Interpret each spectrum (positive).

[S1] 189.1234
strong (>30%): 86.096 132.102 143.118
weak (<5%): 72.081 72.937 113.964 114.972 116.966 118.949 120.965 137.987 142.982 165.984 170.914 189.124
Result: C8H17N2O3+; most likely C8H16N2O3 as [M+H]+. No structure assigned. Likely class: Carboxylic acids and derivatives. (p = 0.97). Observed at 0.7 min.
Candidates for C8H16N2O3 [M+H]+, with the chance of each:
Gly-Ile, CCC(C)C(NC(=O)CN)C(=O)O (15%)
Gly-Leu, CC(C)CC(NC(=O)CN)C(=O)O (12%)
other (73%)

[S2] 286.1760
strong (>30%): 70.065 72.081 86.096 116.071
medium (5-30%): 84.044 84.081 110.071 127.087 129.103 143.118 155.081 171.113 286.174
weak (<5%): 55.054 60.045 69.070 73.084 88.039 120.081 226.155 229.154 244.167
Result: C13H24N3O4+; most likely C13H23N3O4 as [M+H]+. No structure assigned. (p = 0.95). Observed at 2.2 min.
Candidates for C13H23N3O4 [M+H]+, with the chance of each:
Gly-Pro-Ile, CCC(C)C(NC(=O)C1CCCN1C(=O)CN)C(=O)O (15%)
Gly-Pro-Leu, CC(C)CC(NC(=O)C1CCCN1C(=O)CN)C(=O)O (10%)
other (75%)

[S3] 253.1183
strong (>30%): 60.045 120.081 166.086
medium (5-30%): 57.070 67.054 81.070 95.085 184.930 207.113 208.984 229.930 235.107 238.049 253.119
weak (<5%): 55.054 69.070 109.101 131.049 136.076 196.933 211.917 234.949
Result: Level 3: C12H16N2O4 | [M+H]+ | Ser-phe or isomer | NC(CO)C(=O)NC(Cc1ccccc1)C(=O)O. (Organic acids and derivatives > Carboxylic acids and derivatives). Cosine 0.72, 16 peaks. Observed at 0.9 min.

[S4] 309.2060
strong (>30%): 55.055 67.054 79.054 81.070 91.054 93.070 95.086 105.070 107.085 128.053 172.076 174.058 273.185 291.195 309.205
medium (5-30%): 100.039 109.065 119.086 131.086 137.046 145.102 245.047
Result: Composition C18H29O4+; not identified further. (p = 1.00). Observed at 2.5 min.

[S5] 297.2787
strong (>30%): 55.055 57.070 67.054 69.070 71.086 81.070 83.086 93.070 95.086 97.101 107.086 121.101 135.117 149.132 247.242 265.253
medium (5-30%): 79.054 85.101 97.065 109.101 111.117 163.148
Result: Ion C19H37O2+; neutral C19H36O2, RDBE 2; structure open. Observed at 0.6 min.

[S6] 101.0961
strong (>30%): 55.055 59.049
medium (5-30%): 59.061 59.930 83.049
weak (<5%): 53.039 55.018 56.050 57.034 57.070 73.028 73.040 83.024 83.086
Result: C6H13O+; most likely C6H12O as [M+H]+. No structure assigned. (p = 0.99). Observed at 0.2 min.
Candidates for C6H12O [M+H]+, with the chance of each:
3-Hexen-1-ol, CCC=CCCO (27%)
1-hexen-3-ol, C=CC(O)CCC (7%)
Methyl isobutyl ketone, CC(=O)CC(C)C (6%)
3-Methyl-1-penten-3-ol, C=CC(C)(O)CC (5%)
other (55%)

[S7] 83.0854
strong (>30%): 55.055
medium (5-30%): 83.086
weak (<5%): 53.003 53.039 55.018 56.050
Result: Composition C6H11+; not identified further. (p = 0.99). Observed at 0.0 min.

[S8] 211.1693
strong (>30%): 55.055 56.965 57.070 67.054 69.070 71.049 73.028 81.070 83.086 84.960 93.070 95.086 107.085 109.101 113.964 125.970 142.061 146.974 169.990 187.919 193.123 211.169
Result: Composition C13H23O2+; not identified further. (p = 0.99). Observed at 2.0 min.

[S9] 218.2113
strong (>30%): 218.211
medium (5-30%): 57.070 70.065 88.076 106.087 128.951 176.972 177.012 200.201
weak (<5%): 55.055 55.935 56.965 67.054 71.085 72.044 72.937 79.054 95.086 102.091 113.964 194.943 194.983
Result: Composition C12H28NO2+; not identified further. Likely class: Fatty Acyls. (p = 1.00). Observed at 2.4 min.

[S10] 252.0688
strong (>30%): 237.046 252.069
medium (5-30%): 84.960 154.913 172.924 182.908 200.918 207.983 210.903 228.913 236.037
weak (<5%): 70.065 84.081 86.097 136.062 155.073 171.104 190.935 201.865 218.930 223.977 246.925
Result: C12H14NO3S+; most likely C12H13NO3S as [M+H]+. No structure assigned. Likely class: Naphthalenes. (p = 0.97). Observed at 1.1 min.
Candidates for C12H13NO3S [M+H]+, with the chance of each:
Dansyl acid, CN(C)c1cccc2c(S(=O)(=O)O)cccc12 (50%)
5-(dimethylamino)-2-naphthalenesulfonic acid, CN(C)c1cccc2cc(S(=O)(=O)O)ccc12 (12%)
6-(dimethylamino)naphthalene-2-sulfonic acid, CN(C)c1ccc2cc(S(=O)(=O)O)ccc2c1 (3%)
other (35%)

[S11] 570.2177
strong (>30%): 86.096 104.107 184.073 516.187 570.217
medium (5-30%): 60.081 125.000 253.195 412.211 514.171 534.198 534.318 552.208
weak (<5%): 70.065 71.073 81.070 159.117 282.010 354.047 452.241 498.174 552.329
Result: Formula only (level 4): ion C26H36NO13+; adduct uncertain. Observed at 2.6 min.

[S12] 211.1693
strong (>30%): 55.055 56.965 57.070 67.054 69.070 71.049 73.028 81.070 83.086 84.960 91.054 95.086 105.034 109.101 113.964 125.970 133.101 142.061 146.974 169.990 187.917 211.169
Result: Composition C13H23O2+; not identified further. (p = 0.99). Observed at 1.3 min.

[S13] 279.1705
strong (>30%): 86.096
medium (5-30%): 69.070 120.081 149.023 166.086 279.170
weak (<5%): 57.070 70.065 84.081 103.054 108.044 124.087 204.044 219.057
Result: C15H23N2O3+; most likely C15H22N2O3 as [M+H]+. No structure assigned. Likely class: Carboxylic acids and derivatives. (p = 1.00). Observed at 2.3 min.
Candidates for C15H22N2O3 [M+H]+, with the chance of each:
H-Ile-Phe, CCC(C)C(N)C(=O)NC(Cc1ccccc1)C(=O)O (17%)
H-Leu-Phe-OH, CC(C)CC(N)C(=O)NC(Cc1ccccc1)C(=O)O (6%)
other (77%)

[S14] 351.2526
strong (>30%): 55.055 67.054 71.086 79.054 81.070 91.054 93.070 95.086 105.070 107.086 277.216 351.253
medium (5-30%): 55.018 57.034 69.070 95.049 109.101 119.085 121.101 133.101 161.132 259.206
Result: Composition C21H35O4+; not identified further. (p = 1.00). Observed at 2.6 min.

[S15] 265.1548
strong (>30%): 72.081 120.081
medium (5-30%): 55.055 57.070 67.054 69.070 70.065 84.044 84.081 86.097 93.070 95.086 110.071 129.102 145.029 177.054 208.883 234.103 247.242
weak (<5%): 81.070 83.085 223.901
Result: Composition C14H21N2O3+; not identified further. Likely class: Carboxylic acids and derivatives. (p = 0.99). Observed at 2.1 min.

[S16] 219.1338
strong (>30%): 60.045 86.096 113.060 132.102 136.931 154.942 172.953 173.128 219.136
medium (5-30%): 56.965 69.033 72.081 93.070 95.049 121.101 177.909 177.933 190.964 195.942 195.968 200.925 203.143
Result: C9H19N2O4+; most likely C9H18N2O4 as [M+H]+. No structure assigned. Likely class: Carboxylic acids and derivatives. (p = 0.96). Observed at 0.9 min.

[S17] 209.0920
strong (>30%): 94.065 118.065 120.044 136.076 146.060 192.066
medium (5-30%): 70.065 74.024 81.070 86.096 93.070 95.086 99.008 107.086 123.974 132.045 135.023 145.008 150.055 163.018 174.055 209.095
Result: C10H12N2O3, [M+H]+: Kynurenine or an isomer (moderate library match). c1ccc(N)c(C(=O)CC(N)C(=O)O)c1. Belongs to Organooxygen compounds. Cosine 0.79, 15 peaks. Observed at 0.5 min.

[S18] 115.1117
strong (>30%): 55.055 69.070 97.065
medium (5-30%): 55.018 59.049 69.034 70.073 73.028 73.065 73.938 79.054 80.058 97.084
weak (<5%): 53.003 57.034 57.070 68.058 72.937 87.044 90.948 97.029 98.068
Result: C7H15O+; most likely C7H14O as [M+H]+. No structure assigned. Likely class: Organooxygen compounds. (p = 0.91). Observed at 0.1 min.

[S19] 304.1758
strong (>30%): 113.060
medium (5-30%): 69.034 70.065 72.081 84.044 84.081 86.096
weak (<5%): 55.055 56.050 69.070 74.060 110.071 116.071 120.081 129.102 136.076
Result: Composition C14H26NO6+; not identified further. Likely class: Carboxylic acids and derivatives. (p = 0.97). Observed at 2.1 min.

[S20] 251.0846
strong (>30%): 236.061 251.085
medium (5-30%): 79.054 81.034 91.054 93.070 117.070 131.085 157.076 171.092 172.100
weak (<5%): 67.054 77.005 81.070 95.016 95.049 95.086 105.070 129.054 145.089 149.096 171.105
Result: Level 3: C12H14N2O2S | [M+H]+ | Dansylamide or isomer | CN(C)c1cccc2c(S(N)(=O)=O)cccc12. Belongs to Benzenoids > Naphthalenes. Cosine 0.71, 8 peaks. Observed at 2.5 min.

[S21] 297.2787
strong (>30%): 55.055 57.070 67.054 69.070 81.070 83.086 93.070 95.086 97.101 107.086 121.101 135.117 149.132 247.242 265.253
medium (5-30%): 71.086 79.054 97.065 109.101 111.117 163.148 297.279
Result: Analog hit: Methyl 12-hydroxyoctadecanoate | CCCCCCC(O)CCCCCCCCCCC(=O)OC | [M+H]+ | delta -18.0106 | -H2O. Ion formula C19H37O2+. Suggests water lost: an anhydro form, or an in-source dehydration ion of the same compound. Observed at 1.7 min.

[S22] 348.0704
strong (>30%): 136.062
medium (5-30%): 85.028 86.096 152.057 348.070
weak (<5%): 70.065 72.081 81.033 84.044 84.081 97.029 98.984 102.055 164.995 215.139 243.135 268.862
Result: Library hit: 3'-AMP; C10H14N5O7P; [M+H]+; Nc1ncnc2c1ncn2C1OC(CO)C(OP(=O)(O)O)C1O. Ambiguous: adenosine 5'-monophosphate (Nc1ncnc2c1ncn2C1OC(COP(=O)(O)O)C(O)C1O) fits too. Belongs to Nucleosides, nucleotides, and analogues > Ribonucleoside 3'-phosphates. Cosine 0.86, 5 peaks. Observed at 0.5 min.

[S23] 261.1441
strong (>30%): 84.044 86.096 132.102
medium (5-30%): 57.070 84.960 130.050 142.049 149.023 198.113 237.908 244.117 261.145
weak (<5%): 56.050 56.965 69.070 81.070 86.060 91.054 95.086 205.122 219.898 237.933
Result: gamma-Glutamylleucine, C11H20N2O5, [M+H]+, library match (level 2). SMILES CC(C)CC(NC(=O)CCC(N)C(=O)O)C(=O)O No standard was run, so an isomer is possible. (Organic acids and derivatives / Carboxylic acids and derivatives). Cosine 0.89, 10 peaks. Observed at 1.4 min.

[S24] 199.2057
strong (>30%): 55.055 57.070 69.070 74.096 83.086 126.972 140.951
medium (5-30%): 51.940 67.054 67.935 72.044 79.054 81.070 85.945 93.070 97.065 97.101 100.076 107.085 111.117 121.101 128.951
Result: C13H27O+; most likely C13H26O as [M+H]+. No structure assigned. (p = 0.93). Observed at 0.1 min.

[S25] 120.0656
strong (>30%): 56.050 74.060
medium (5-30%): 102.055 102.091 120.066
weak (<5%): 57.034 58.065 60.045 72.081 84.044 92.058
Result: Composition C4H10NO3+; not identified further. Likely class: Carboxylic acids and derivatives. (p = 1.00). Observed at 0.3 min.

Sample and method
MS platform: Q Exactive
Preparation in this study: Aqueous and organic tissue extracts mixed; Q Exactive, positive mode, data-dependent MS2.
Run type: pooled QC
Method: Q Exactive, positive mode, ddMS2
Dataset: Mice GIMap Oesophagus Positive
